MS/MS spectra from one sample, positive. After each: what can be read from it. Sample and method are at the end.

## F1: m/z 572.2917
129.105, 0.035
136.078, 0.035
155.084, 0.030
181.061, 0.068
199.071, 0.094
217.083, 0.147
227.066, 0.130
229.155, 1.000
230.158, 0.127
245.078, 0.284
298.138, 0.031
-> The ion is C25H42N5O10+. Estimated probability 0.99. Observed at 200 s.

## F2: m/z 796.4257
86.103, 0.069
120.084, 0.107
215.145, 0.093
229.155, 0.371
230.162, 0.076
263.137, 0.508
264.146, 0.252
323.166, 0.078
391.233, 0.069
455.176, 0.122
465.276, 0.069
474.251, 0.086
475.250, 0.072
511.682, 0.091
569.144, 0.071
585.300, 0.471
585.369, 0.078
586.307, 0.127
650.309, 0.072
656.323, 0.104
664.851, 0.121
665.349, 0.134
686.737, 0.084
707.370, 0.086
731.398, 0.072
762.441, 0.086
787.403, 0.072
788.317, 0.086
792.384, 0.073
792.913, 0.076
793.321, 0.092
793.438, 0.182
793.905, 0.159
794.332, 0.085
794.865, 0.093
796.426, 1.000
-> Not annotated. Observed at 238 s.

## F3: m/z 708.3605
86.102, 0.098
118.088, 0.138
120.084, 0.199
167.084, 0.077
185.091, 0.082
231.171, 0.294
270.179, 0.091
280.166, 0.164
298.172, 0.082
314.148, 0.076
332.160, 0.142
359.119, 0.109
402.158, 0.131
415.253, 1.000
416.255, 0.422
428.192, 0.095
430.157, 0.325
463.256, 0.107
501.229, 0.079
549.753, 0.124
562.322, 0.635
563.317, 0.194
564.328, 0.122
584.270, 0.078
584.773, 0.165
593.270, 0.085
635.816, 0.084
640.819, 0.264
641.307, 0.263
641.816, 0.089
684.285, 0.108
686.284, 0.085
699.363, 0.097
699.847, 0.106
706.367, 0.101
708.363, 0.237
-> Not annotated. Observed at 249 s.

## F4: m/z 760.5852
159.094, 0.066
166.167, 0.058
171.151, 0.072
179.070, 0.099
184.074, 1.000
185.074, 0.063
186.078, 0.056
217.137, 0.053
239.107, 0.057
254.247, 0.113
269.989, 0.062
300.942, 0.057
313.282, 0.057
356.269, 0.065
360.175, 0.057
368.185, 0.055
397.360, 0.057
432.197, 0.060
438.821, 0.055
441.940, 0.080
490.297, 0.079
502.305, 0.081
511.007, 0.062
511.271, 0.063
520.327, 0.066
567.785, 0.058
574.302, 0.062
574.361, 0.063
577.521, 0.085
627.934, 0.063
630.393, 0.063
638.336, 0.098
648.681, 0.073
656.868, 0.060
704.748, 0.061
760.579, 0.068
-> Level 3: PC 34:1 | C42H82NO8P | [M+H]+. Observed at 354 s.

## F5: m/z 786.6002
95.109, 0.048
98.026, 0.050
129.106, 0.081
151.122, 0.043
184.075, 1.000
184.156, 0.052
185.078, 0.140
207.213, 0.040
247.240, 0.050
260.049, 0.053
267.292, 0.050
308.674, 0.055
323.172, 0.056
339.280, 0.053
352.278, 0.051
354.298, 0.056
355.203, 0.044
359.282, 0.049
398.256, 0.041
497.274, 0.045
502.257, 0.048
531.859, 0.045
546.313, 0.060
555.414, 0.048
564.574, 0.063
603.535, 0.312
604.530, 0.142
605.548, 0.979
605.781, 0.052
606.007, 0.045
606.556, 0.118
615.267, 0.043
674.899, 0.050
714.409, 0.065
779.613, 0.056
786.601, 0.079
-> Lipid: PC 36:2 (C44H84NO8P, [M+H]+). Sum composition; the individual chains are not resolved. Observed at 355 s.

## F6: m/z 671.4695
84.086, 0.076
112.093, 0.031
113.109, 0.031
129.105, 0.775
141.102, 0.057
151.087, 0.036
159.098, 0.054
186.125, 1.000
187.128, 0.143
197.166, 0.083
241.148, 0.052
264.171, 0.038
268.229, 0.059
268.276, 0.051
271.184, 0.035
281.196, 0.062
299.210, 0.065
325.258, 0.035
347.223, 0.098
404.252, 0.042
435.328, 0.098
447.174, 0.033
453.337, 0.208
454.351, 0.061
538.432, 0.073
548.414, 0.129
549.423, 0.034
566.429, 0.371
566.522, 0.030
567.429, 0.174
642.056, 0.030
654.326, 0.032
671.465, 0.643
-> Unassigned. Observed at 356 s.

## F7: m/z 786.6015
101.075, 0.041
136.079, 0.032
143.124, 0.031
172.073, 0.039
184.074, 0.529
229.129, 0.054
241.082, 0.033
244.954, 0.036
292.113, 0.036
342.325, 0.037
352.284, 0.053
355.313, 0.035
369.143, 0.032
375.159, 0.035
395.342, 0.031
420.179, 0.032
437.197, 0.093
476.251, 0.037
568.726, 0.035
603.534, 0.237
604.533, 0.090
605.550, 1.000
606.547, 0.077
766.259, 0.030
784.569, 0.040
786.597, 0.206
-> phosphatidylcholine; PC 36:2; C44H84NO8P; [M+H]+. Observed at 362 s.

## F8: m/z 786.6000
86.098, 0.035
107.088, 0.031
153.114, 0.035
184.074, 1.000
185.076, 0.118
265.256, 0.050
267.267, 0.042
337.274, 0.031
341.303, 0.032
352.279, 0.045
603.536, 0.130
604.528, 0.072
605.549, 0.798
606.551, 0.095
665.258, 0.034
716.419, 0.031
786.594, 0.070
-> PC 36:2, C44H84NO8P, [M+H]+; phosphatidylcholine by its class-specific fragments. Observed at 374 s.

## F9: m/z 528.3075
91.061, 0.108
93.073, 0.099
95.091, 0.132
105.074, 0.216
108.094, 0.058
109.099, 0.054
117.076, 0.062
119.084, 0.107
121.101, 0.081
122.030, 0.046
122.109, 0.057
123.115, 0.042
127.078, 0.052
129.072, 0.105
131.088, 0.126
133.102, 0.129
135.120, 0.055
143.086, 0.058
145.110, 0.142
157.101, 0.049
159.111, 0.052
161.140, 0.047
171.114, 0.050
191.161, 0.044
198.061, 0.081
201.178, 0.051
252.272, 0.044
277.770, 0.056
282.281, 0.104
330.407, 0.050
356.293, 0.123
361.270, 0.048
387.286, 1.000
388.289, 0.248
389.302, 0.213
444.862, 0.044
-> lysophosphatidylethanolamine; LPE 22:5; C27H46NO7P; [M+H]+. Double-bond position and branching are not determined. Observed at 392 s.

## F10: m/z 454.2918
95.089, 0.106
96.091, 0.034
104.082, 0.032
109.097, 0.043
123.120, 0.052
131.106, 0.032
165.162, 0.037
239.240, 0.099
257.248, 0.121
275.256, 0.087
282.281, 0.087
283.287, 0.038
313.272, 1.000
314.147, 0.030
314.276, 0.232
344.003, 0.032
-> Level 3: LPE 16:0 | C21H44NO7P | [M+H]+. The spectrum gives chain length, not branching or attachment site. Observed at 393 s.

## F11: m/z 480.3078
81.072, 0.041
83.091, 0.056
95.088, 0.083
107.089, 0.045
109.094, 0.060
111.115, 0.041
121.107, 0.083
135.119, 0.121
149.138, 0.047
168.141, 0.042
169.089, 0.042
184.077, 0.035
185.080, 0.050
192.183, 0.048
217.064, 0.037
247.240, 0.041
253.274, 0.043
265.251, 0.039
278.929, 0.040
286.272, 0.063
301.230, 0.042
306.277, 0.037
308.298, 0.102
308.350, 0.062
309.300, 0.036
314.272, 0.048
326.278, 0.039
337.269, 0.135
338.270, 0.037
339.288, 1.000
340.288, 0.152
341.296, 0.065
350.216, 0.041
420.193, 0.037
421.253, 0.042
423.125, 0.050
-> [M+H]+ of LPE 18:1, C23H46NO7P (rule-based lipid annotation). Double-bond position and branching are not determined. Observed at 394 s.

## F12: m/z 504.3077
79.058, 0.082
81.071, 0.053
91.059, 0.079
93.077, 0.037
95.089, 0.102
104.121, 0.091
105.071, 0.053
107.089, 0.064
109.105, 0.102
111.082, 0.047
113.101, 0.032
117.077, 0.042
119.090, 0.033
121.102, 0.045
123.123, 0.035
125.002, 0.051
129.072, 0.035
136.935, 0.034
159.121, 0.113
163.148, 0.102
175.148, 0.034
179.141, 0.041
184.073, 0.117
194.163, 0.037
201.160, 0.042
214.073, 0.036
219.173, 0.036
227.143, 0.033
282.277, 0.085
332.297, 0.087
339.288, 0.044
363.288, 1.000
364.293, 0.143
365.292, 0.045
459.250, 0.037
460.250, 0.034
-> The ion is C25H47NO7P+. Likely class: Glycerophospholipids. Estimated probability 0.99. Observed at 398 s.

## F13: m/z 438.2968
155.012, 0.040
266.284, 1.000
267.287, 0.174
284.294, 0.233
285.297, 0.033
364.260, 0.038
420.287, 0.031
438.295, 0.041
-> Lipid LPE O-16:1 (C21H44NO6P, [M+H]+), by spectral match. The chain is known only by its carbons and double bonds. Observed at 412 s.

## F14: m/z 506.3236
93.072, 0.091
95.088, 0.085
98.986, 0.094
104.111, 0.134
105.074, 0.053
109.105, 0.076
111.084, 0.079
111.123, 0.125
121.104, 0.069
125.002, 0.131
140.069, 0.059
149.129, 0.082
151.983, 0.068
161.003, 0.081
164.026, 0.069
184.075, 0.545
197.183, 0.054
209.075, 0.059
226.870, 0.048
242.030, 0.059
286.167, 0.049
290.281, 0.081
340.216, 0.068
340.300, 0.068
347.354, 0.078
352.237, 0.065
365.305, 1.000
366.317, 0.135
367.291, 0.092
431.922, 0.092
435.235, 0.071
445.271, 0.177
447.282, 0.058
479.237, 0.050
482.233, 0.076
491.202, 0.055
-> The ion is C25H49NO7P+. Estimated probability 0.93. Observed at 418 s.

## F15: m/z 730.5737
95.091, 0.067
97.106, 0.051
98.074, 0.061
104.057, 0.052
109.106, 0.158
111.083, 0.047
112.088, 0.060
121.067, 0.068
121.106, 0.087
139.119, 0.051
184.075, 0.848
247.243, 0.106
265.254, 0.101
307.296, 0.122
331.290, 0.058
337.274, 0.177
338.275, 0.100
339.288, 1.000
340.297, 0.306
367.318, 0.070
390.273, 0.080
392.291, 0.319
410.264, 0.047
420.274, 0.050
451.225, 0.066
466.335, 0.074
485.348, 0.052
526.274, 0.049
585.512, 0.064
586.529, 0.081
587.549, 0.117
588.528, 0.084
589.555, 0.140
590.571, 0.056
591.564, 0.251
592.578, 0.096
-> The ion is C41H81NO7P+. Estimated probability 0.99. Observed at 418 s.

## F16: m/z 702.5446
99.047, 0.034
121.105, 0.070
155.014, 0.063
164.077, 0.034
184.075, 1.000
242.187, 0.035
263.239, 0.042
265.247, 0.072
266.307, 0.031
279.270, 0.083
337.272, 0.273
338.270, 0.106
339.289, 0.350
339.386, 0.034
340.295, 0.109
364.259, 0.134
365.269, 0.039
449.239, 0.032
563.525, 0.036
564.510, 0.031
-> The ion is C39H77NO7P+. Estimated probability 0.96. Observed at 418 s.

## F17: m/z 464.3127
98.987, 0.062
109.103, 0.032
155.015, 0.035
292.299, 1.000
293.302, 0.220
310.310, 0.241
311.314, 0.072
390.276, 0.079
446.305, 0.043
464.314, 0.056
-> [M+H]+ of LPE O-18:2, C23H46NO6P; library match, given at the level the spectrum supports. Observed at 420 s.

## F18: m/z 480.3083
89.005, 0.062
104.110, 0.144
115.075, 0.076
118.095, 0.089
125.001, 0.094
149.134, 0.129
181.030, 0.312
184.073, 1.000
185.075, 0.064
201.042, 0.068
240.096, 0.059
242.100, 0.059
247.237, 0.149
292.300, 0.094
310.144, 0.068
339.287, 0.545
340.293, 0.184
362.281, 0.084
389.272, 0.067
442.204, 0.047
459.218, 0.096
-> The ion is C23H47NO7P+. Likely class: Glycerophospholipids. Estimated probability 0.99. Observed at 420 s.

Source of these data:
Organism: Homo sapiens
MS platform: maXis
This injection: method: Bruker maXis Impact II, C18 reversed-phase LC-MS/MS; clinical group: cystic fibrosis; extract: ethyl acetate and methanol; material: sputum
Data set: Longitudinal CF Sputum Samples
Tags: Cystic Fibrosis
